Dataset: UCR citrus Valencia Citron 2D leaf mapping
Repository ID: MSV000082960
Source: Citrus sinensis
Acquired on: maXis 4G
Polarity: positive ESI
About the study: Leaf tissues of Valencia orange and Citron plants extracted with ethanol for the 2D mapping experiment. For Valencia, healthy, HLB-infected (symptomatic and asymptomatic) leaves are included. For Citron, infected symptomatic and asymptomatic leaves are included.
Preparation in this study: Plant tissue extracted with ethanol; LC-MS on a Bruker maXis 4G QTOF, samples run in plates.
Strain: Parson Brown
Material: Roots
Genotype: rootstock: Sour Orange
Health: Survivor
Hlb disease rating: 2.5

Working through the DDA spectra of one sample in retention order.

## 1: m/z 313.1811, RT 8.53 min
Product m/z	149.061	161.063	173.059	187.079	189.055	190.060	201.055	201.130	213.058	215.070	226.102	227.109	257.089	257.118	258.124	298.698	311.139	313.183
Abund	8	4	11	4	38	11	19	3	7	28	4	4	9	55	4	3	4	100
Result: C20H25O3+; most likely C20H24O3 as [M+H]+. No structure assigned. Estimated probability 0.91.
Peak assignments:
m/z 149.061 C9H9O2+
m/z 173.059 C11H9O2+
m/z 189.055 C11H9O3+
m/z 201.055 C12H9O3+
m/z 201.130 C14H17O+
m/z 215.070 C13H11O3+ loss of C7H14
m/z 227.109 C15H15O2+ loss of C5H10O
m/z 257.118 C16H17O3+ loss of C4H8
m/z 313.183 precursor

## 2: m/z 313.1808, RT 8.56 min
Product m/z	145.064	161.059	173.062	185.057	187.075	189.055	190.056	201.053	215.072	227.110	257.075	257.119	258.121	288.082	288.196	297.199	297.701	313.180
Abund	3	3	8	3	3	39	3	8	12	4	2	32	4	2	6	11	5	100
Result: C20H25O3+; most likely C20H24O3 as [M+H]+. No structure assigned. Estimated probability 0.92.
Peak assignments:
m/z 145.064 C10H9O+
m/z 161.059 C10H9O2+
m/z 173.062 C11H9O2+
m/z 187.075 C12H11O2+
m/z 189.055 C11H9O3+
m/z 215.072 C13H11O3+ loss of C7H14
m/z 227.110 C15H15O2+ loss of C5H10O
m/z 257.119 C16H17O3+ loss of C4H8
m/z 313.180 precursor

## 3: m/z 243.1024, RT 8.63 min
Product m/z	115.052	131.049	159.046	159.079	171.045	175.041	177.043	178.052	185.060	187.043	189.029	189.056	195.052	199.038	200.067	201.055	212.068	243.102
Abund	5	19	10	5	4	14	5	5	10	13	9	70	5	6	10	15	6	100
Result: Ion formula C15H15O3+; adduct and structure open. Estimated probability 0.97.
Peak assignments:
m/z 131.049 C9H7O+
m/z 159.046 C10H7O2+ loss of C5H8O
m/z 171.045 C11H7O2+ loss of C4H8O
m/z 175.041 C10H7O3+ loss of C5H8
m/z 185.060 C12H9O2+ loss of C3H6O
m/z 189.056 C11H9O3+ loss of C4H6
m/z 199.038 C12H7O3+ loss of C3H8
m/z 201.055 C12H9O3+ loss of C3H6
m/z 243.102 precursor
Ranked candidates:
Auraptenol, C=C(C)C(O)Cc1c(OC)ccc2ccc(=O)oc12 as [M+H-H2O]+: 0.18
Meranzin, COc1ccc2ccc(=O)oc2c1CC(O)C(C)(C)O as [M+H-2H2O]+: 0.07
none of these: 0.75

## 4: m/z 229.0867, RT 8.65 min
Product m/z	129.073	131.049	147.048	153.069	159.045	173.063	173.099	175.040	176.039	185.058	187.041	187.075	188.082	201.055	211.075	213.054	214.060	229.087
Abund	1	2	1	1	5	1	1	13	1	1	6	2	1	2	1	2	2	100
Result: C14H13O3+; most likely C14H12O3 as [M+H]+. No structure assigned. Estimated probability 0.96.
Peak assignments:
m/z 131.049 C9H7O+ loss of C5H6O2
m/z 159.045 C10H7O2+ loss of C4H6O
m/z 175.040 C10H7O3+ loss of C4H6
m/z 187.041 C11H7O3+ loss of C3H6
m/z 187.075 C12H11O2+ loss of C2H2O
m/z 201.055 C12H9O3+ loss of C2H4
m/z 211.075 C14H11O2+ loss of H2O
m/z 213.054 C13H9O3+ loss of CH4
m/z 229.087 precursor
Ranked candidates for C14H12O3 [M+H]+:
Seselin, CC1(C)C=Cc2c(ccc3ccc(=O)oc23)O1: 0.19
Xanthyletin, CC1(C)C=Cc2cc3ccc(=O)oc3cc2O1: 0.11
none of these: 0.70

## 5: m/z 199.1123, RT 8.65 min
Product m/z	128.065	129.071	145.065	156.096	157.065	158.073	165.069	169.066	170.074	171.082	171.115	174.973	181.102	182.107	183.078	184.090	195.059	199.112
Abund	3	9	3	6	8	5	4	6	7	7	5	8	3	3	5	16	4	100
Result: Ion formula C14H15O+; adduct and structure open. Estimated probability 0.92.
Peak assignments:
m/z 129.071 C10H9+ loss of C4H6O
m/z 145.065 C10H9O+ loss of C4H6
m/z 157.065 C11H9O+ loss of C3H6
m/z 165.069 C13H9+ loss of CH6O
m/z 169.066 C12H9O+ loss of C2H6
m/z 171.082 C12H11O+ loss of C2H4
m/z 181.102 C14H13+ loss of H2O
m/z 199.112 precursor
Ranked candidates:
5-(2-hydroxyethyl)-2,4,6-trimethylinden-1-one, CC1=Cc2c(cc(C)c(CCO)c2C)C1=O as [M+H-H2O]+: 0.09
6-(2-hydroxyethyl)-2,5,7-trimethyl-1H-inden-1-one, CC1=Cc2cc(C)c(CCO)c(C)c2C1=O as [M+H-H2O]+: 0.06
5-methyl-1,2,3,4-tetrahydrofluoren-9-one, Cc1cccc2c1C1=C(CCCC1)C2=O as [M+H]+: 0.06
1-ethyl-3a,4-dihydro-3H-cyclopenta[a]inden-2-one, CCC1=C2c3ccccc3CC2CC1=O as [M+H]+: 0.04
none of these: 0.75

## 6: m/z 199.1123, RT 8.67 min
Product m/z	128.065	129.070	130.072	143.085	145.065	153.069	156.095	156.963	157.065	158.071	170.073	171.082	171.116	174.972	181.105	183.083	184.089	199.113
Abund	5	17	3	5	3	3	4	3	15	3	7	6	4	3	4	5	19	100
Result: Ion formula C14H15O+; adduct and structure open. Estimated probability 1.00.
Peak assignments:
m/z 129.070 C10H9+ loss of C4H6O
m/z 143.085 C11H11+ loss of C3H4O
m/z 145.065 C10H9O+ loss of C4H6
m/z 153.069 C12H9+ loss of C2H6O
m/z 157.065 C11H9O+ loss of C3H6
m/z 171.082 C12H11O+ loss of C2H4
m/z 199.113 precursor

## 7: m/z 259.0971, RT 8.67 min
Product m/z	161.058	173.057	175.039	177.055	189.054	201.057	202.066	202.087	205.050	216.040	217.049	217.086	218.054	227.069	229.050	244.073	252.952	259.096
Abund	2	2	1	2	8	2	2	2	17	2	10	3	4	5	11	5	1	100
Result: C15H15O4+; most likely C15H14O4 as [M+H]+. No structure assigned. Estimated probability 0.73.
Peak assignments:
m/z 175.039 C10H7O3+ loss of C5H8O
m/z 177.055 C10H9O3+ loss of C5H6O
m/z 189.054 C11H9O3+ loss of C4H6O
m/z 201.057 C12H9O3+ loss of C3H6O
m/z 205.050 C11H9O4+ loss of C4H6
m/z 217.049 C12H9O4+ loss of C3H6
m/z 217.086 C13H13O3+ loss of C2H2O
m/z 227.069 C14H11O3+ loss of CH4O
m/z 229.050 C13H9O4+ loss of C2H6
m/z 259.096 precursor

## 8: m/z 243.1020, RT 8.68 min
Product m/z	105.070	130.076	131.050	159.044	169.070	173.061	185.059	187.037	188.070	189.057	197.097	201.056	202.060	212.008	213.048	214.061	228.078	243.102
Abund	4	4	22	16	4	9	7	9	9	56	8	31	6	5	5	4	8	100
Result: Ion formula C15H15O3+; adduct and structure open. Estimated probability 1.00.
Peak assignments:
m/z 105.070 C8H9+
m/z 131.050 C9H7O+
m/z 159.044 C10H7O2+ loss of C5H8O
m/z 173.061 C11H9O2+ loss of C4H6O
m/z 189.057 C11H9O3+ loss of C4H6
m/z 197.097 C14H13O+ loss of CH2O2
m/z 201.056 C12H9O3+ loss of C3H6
m/z 243.102 precursor
Ranked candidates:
Auraptenol, C=C(C)C(O)Cc1c(OC)ccc2ccc(=O)oc12 as [M+H-H2O]+: 0.09
Meranzin, COc1ccc2ccc(=O)oc2c1CC(O)C(C)(C)O as [M+H-2H2O]+: 0.06
none of these: 0.85

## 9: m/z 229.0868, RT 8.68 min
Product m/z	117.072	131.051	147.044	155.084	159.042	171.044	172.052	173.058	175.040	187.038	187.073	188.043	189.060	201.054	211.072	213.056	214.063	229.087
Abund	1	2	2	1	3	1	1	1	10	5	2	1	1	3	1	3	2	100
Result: C14H13O3+; most likely C14H12O3 as [M+H]+. No structure assigned. Estimated probability 0.97.
Peak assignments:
m/z 131.051 C9H7O+ loss of C5H6O2
m/z 147.044 C9H7O2+ loss of C5H6O
m/z 171.044 C11H7O2+ loss of C3H6O
m/z 175.040 C10H7O3+ loss of C4H6
m/z 187.038 C11H7O3+ loss of C3H6
m/z 201.054 C12H9O3+ loss of C2H4
m/z 213.056 C13H9O3+ loss of CH4
m/z 229.087 precursor
Ranked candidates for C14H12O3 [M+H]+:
Seselin, CC1(C)C=Cc2c(ccc3ccc(=O)oc23)O1: 0.19
Xanthyletin, CC1(C)C=Cc2cc3ccc(=O)oc3cc2O1: 0.11
none of these: 0.70

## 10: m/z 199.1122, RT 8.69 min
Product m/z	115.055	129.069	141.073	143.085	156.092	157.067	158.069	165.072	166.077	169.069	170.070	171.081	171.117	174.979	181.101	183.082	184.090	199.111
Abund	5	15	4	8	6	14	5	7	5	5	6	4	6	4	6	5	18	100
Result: Ion formula C14H15O+; adduct and structure open. Estimated probability 1.00.
Peak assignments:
m/z 115.055 C9H7+ loss of C5H8O
m/z 129.069 C10H9+ loss of C4H6O
m/z 143.085 C11H11+ loss of C3H4O
m/z 165.072 C13H9+ loss of CH6O
m/z 171.081 C12H11O+ loss of C2H4
m/z 171.117 C13H15+ loss of CO
m/z 181.101 C14H13+ loss of H2O
m/z 183.082 C13H11O+ loss of CH4
m/z 199.111 precursor

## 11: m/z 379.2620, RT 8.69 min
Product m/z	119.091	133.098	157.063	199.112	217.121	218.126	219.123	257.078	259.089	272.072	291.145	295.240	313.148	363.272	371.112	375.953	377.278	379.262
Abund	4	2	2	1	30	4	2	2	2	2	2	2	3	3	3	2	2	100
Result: Ion formula C24H36NaO2+; adduct and structure open. Another ion of the same compound would help confirm this. Estimated probability 0.98.
Peak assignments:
m/z 157.063 C9H10NaO+
m/z 199.112 C14H15O+
m/z 217.121 C12H18NaO2+
m/z 379.262 precursor

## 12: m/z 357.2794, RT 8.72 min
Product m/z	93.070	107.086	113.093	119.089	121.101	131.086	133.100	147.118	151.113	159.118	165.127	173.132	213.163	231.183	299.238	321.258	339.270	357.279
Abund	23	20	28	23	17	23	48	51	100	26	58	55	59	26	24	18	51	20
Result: Ion formula C24H37O2+; adduct and structure open. Estimated probability 1.00.
Peak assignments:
m/z 93.070 C7H9+
m/z 107.086 C8H11+
m/z 121.101 C9H13+
m/z 131.086 C10H11+
m/z 147.118 C11H15+
m/z 151.113 C10H15O+
m/z 159.118 C12H15+
m/z 165.127 C11H17O+
m/z 173.132 C13H17+
m/z 213.163 C16H21+
m/z 299.238 C21H31O+ loss of C3H6O
m/z 321.258 C24H33+ loss of 2 H2O
m/z 339.270 C24H35O+ loss of H2O
m/z 357.279 precursor

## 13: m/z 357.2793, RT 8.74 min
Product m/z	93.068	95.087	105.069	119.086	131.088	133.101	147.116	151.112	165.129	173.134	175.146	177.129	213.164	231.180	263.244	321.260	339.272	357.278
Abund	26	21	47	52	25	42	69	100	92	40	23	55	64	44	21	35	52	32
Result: Ion formula C24H37O2+; adduct and structure open. Estimated probability 1.00.
Peak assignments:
m/z 95.087 C7H11+
m/z 105.069 C8H9+
m/z 119.086 C9H11+
m/z 133.101 C10H13+
m/z 147.116 C11H15+
m/z 151.112 C10H15O+
m/z 165.129 C11H17O+
m/z 173.134 C13H17+
m/z 177.129 C12H17O+
m/z 213.164 C16H21+
m/z 321.260 C24H33+ loss of 2 H2O
m/z 339.272 C24H35O+ loss of H2O
m/z 357.278 precursor

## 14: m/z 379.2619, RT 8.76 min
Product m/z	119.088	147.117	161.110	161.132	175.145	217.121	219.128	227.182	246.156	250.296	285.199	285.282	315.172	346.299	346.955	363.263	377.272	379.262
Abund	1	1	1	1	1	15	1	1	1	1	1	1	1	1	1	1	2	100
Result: Ion formula C24H36NaO2+; adduct and structure open. Another ion of the same compound would help confirm this. Estimated probability 0.97.
Peak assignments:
m/z 147.117 C11H15+
m/z 217.121 C12H18NaO2+
m/z 379.262 precursor

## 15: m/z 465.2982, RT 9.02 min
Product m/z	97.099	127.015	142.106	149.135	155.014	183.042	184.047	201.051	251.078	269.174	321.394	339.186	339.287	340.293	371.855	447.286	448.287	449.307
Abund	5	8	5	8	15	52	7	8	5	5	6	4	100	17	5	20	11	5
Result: C23H46O7P+; most likely C23H45O7P as [M+H]+. No structure assigned. Class: Glycerophospholipids. Estimated probability 0.93.
Peak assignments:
m/z 127.015 C2H8O4P+
m/z 183.042 C5H12O5P+
m/z 269.174 C15H25O4+
m/z 339.287 C21H39O3+
m/z 447.286 C23H44O6P+ loss of H2O
Ranked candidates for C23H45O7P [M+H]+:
CCCCCCCCC=CCCCCCCCC(=O)OCC(O)COP(=O)(O)OCC: 0.50
CCCCCCCCC=CCCCCCCCC(=O)OCC(O)COP(=O)(OC)OC: 0.18
none of these: 0.32

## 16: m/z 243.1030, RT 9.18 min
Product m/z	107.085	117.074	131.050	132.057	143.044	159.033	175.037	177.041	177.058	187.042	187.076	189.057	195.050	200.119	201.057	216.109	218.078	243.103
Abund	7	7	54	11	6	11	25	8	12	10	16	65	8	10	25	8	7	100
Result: Ion formula C15H15O3+; adduct and structure open. Estimated probability 0.91.
Peak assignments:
m/z 107.085 C8H11+
m/z 131.050 C9H7O+
m/z 187.076 C12H11O2+ loss of C3H4O
m/z 189.057 C11H9O3+ loss of C4H6
m/z 201.057 C12H9O3+ loss of C3H6
m/z 243.103 precursor
Ranked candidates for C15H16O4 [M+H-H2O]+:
Auraptenol, C=C(C)C(O)Cc1c(OC)ccc2ccc(=O)oc12: 0.21
Micromarin F, COc1ccc2ccc(=O)oc2c1CC=C(C)CO: 0.07
none of these: 0.72

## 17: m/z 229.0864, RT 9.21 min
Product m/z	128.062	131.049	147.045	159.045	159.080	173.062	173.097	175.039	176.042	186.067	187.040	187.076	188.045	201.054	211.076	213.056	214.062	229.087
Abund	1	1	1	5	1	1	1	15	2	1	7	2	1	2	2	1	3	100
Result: Ion formula C14H13O3+; adduct and structure open. Estimated probability 1.00.
Peak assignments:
m/z 131.049 C9H7O+ loss of C5H6O2
m/z 147.045 C9H7O2+ loss of C5H6O
m/z 159.045 C10H7O2+ loss of C4H6O
m/z 159.080 C11H11O+ loss of C3H2O2
m/z 173.062 C11H9O2+ loss of C3H4O
m/z 173.097 C12H13O+ loss of C2O2
m/z 175.039 C10H7O3+ loss of C4H6
m/z 187.040 C11H7O3+ loss of C3H6
m/z 187.076 C12H11O2+ loss of C2H2O
m/z 201.054 C12H9O3+ loss of C2H4
m/z 211.076 C14H11O2+ loss of H2O
m/z 213.056 C13H9O3+ loss of CH4
m/z 229.087 precursor

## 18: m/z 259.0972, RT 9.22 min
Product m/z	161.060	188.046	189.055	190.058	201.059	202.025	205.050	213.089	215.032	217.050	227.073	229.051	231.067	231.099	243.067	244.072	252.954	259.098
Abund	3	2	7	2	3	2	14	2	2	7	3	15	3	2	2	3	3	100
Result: Ion formula C15H15O4+; adduct and structure open. Estimated probability 1.00.
Peak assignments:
m/z 161.060 C10H9O2+ loss of C5H6O2
m/z 189.055 C11H9O3+ loss of C4H6O
m/z 205.050 C11H9O4+ loss of C4H6
m/z 217.050 C12H9O4+ loss of C3H6
m/z 227.073 C14H11O3+ loss of CH4O
m/z 229.051 C13H9O4+ loss of C2H6
m/z 231.067 C13H11O4+ loss of C2H4
m/z 243.067 C14H11O4+ loss of CH4
m/z 259.098 precursor

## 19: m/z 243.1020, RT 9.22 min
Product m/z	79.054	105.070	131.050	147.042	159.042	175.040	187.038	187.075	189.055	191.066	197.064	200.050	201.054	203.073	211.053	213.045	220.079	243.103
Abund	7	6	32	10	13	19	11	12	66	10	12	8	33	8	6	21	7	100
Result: Ion formula C15H15O3+; adduct and structure open. Estimated probability 0.99.
Peak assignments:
m/z 79.054 C6H7+
m/z 105.070 C8H9+
m/z 131.050 C9H7O+
m/z 175.040 C10H7O3+ loss of C5H8
m/z 187.075 C12H11O2+ loss of C3H4O
m/z 189.055 C11H9O3+ loss of C4H6
m/z 201.054 C12H9O3+ loss of C3H6
m/z 243.103 precursor
Ranked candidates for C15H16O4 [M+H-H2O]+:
Auraptenol, C=C(C)C(O)Cc1c(OC)ccc2ccc(=O)oc12: 0.14
Micromarin F, COc1ccc2ccc(=O)oc2c1CC=C(C)CO: 0.07
none of these: 0.79

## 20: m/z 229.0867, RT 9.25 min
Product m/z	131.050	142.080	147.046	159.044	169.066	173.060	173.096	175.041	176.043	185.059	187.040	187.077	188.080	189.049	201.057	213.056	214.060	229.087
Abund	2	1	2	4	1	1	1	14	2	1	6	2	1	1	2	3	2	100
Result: Ion formula C14H13O3+; adduct and structure open. Estimated probability 1.00.
Peak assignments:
m/z 131.050 C9H7O+ loss of C5H6O2
m/z 159.044 C10H7O2+ loss of C4H6O
m/z 169.066 C12H9O+ loss of C2H4O2
m/z 173.060 C11H9O2+ loss of C3H4O
m/z 173.096 C12H13O+ loss of C2O2
m/z 175.041 C10H7O3+ loss of C4H6
m/z 185.059 C12H9O2+ loss of C2H4O
m/z 187.040 C11H7O3+ loss of C3H6
m/z 187.077 C12H11O2+ loss of C2H2O
m/z 201.057 C12H9O3+ loss of C2H4
m/z 213.056 C13H9O3+ loss of CH4
m/z 229.087 precursor

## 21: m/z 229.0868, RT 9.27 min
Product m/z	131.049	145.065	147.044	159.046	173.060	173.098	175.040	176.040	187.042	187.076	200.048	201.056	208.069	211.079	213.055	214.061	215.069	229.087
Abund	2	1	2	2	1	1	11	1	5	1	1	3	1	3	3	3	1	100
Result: C14H13O3+; most likely C14H12O3 as [M+H]+. No structure assigned. Estimated probability 0.96.
Peak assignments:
m/z 131.049 C9H7O+ loss of C5H6O2
m/z 145.065 C10H9O+ loss of C4H4O2
m/z 147.044 C9H7O2+ loss of C5H6O
m/z 159.046 C10H7O2+ loss of C4H6O
m/z 173.060 C11H9O2+ loss of C3H4O
m/z 173.098 C12H13O+ loss of C2O2
m/z 175.040 C10H7O3+ loss of C4H6
m/z 187.076 C12H11O2+ loss of C2H2O
m/z 201.056 C12H9O3+ loss of C2H4
m/z 213.055 C13H9O3+ loss of CH4
m/z 215.069 C13H11O3+ loss of CH2
m/z 229.087 precursor
Ranked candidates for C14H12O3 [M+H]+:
Seselin, CC1(C)C=Cc2c(ccc3ccc(=O)oc23)O1: 0.19
Xanthyletin, CC1(C)C=Cc2cc3ccc(=O)oc3cc2O1: 0.11
none of these: 0.70

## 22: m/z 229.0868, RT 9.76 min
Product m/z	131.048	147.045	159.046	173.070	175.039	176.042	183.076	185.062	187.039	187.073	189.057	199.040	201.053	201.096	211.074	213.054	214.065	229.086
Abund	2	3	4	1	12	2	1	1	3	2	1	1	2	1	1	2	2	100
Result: C14H13O3+; most likely C14H12O3 as [M+H]+. No structure assigned. Estimated probability 0.96.
Peak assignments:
m/z 147.045 C9H7O2+ loss of C5H6O
m/z 159.046 C10H7O2+ loss of C4H6O
m/z 175.039 C10H7O3+ loss of C4H6
m/z 185.062 C12H9O2+ loss of C2H4O
m/z 187.039 C11H7O3+ loss of C3H6
m/z 199.040 C12H7O3+ loss of C2H6
m/z 211.074 C14H11O2+ loss of H2O
m/z 213.054 C13H9O3+ loss of CH4
m/z 229.086 precursor
Ranked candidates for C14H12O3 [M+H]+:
Seselin, CC1(C)C=Cc2c(ccc3ccc(=O)oc23)O1: 0.19
Xanthyletin, CC1(C)C=Cc2cc3ccc(=O)oc3cc2O1: 0.11
none of these: 0.70

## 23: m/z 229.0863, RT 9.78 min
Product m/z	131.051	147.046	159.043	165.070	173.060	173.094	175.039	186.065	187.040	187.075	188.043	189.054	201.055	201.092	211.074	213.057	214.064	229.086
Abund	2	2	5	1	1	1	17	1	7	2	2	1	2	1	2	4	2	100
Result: Ion formula C14H13O3+; adduct and structure open. Estimated probability 1.00.
Peak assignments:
m/z 131.051 C9H7O+ loss of C5H6O2
m/z 147.046 C9H7O2+ loss of C5H6O
m/z 165.070 C13H9+ loss of CH2O2 + H2O
m/z 173.060 C11H9O2+ loss of C3H4O
m/z 175.039 C10H7O3+ loss of C4H6
m/z 187.040 C11H7O3+ loss of C3H6
m/z 187.075 C12H11O2+ loss of C2H2O
m/z 189.054 C11H9O3+ loss of C3H4
m/z 201.055 C12H9O3+ loss of C2H4
m/z 201.092 C13H13O2+ loss of CO
m/z 213.057 C13H9O3+ loss of CH4
m/z 229.086 precursor

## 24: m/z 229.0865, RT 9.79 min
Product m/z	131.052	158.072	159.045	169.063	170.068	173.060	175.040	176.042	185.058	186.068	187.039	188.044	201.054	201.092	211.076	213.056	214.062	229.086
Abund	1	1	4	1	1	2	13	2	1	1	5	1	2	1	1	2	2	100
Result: Ion formula C14H13O3+; adduct and structure open. Estimated probability 1.00.
Peak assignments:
m/z 159.045 C10H7O2+ loss of C4H6O
m/z 173.060 C11H9O2+ loss of C3H4O
m/z 175.040 C10H7O3+ loss of C4H6
m/z 187.039 C11H7O3+ loss of C3H6
m/z 201.054 C12H9O3+ loss of C2H4
m/z 201.092 C13H13O2+ loss of CO
m/z 211.076 C14H11O2+ loss of H2O
m/z 213.056 C13H9O3+ loss of CH4
m/z 229.086 precursor

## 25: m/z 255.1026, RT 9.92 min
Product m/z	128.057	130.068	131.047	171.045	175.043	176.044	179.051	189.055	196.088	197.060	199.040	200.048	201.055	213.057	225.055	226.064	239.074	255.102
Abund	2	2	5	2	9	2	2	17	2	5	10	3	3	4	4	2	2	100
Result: Ion formula C16H15O3+; adduct and structure open. Estimated probability 1.00.
Peak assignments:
m/z 171.045 C11H7O2+ loss of C5H8O
m/z 179.051 C13H7O+ loss of C3H8O2
m/z 189.055 C11H9O3+ loss of C5H6
m/z 197.060 C13H9O2+ loss of C3H6O
m/z 199.040 C12H7O3+ loss of C4H8
m/z 201.055 C12H9O3+ loss of C4H6
m/z 213.057 C13H9O3+ loss of C3H6
m/z 225.055 C14H9O3+ loss of C2H6
m/z 255.102 precursor

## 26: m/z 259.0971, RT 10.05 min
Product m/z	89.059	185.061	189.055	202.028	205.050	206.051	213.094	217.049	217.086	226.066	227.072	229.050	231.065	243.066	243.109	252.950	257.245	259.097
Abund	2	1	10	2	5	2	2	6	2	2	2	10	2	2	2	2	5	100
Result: Ion formula C15H15O4+; adduct and structure open. Estimated probability 1.00.
Peak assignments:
m/z 185.061 C12H9O2+ loss of C3H6O2
m/z 189.055 C11H9O3+ loss of C4H6O
m/z 205.050 C11H9O4+ loss of C4H6
m/z 217.049 C12H9O4+ loss of C3H6
m/z 217.086 C13H13O3+ loss of C2H2O
m/z 227.072 C14H11O3+ loss of CH4O
m/z 229.050 C13H9O4+ loss of C2H6
m/z 231.065 C13H11O4+ loss of C2H4
m/z 243.066 C14H11O4+ loss of CH4
m/z 259.097 precursor

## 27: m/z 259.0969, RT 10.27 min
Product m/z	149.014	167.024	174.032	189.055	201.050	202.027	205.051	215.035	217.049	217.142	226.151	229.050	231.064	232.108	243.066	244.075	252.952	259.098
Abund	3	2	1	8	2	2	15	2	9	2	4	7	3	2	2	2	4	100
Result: C15H15O4+; most likely C15H14O4 as [M+H]+. No structure assigned. Estimated probability 0.82.
Peak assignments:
m/z 189.055 C11H9O3+ loss of C4H6O
m/z 205.051 C11H9O4+ loss of C4H6
m/z 215.035 C12H7O4+ loss of C3H8
m/z 217.049 C12H9O4+ loss of C3H6
m/z 229.050 C13H9O4+ loss of C2H6
m/z 231.064 C13H11O4+ loss of C2H4
m/z 243.066 C14H11O4+ loss of CH4
m/z 259.098 precursor
Ranked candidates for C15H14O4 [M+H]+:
Ptaeroxylin, CC1=CCc2c(cc3oc(C)cc(=O)c3c2O)OC1: 0.21
none of these: 0.79

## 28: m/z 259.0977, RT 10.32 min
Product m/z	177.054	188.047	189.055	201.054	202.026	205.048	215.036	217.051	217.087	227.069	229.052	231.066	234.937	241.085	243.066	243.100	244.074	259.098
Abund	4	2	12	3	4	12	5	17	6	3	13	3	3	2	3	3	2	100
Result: Ion formula C15H15O4+; adduct and structure open. Estimated probability 1.00.
Peak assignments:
m/z 177.054 C10H9O3+ loss of C5H6O
m/z 189.055 C11H9O3+ loss of C4H6O
m/z 201.054 C12H9O3+ loss of C3H6O
m/z 215.036 C12H7O4+ loss of C3H8
m/z 217.051 C12H9O4+ loss of C3H6
m/z 217.087 C13H13O3+ loss of C2H2O
m/z 227.069 C14H11O3+ loss of CH4O
m/z 229.052 C13H9O4+ loss of C2H6
m/z 231.066 C13H11O4+ loss of C2H4
m/z 241.085 C15H13O3+ loss of H2O
m/z 243.066 C14H11O4+ loss of CH4
m/z 259.098 precursor

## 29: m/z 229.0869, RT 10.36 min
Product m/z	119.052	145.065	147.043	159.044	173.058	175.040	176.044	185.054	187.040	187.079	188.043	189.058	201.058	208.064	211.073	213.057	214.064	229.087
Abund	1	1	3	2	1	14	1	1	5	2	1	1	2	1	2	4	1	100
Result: C14H13O3+; most likely C14H12O3 as [M+H]+. No structure assigned. Estimated probability 0.96.
Peak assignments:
m/z 145.065 C10H9O+ loss of C4H4O2
m/z 147.043 C9H7O2+ loss of C5H6O
m/z 159.044 C10H7O2+ loss of C4H6O
m/z 175.040 C10H7O3+ loss of C4H6
m/z 187.040 C11H7O3+ loss of C3H6
m/z 213.057 C13H9O3+ loss of CH4
m/z 229.087 precursor
Ranked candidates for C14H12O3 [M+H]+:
Seselin, CC1(C)C=Cc2c(ccc3ccc(=O)oc23)O1: 0.19
Xanthyletin, CC1(C)C=Cc2cc3ccc(=O)oc3cc2O1: 0.11
none of these: 0.70
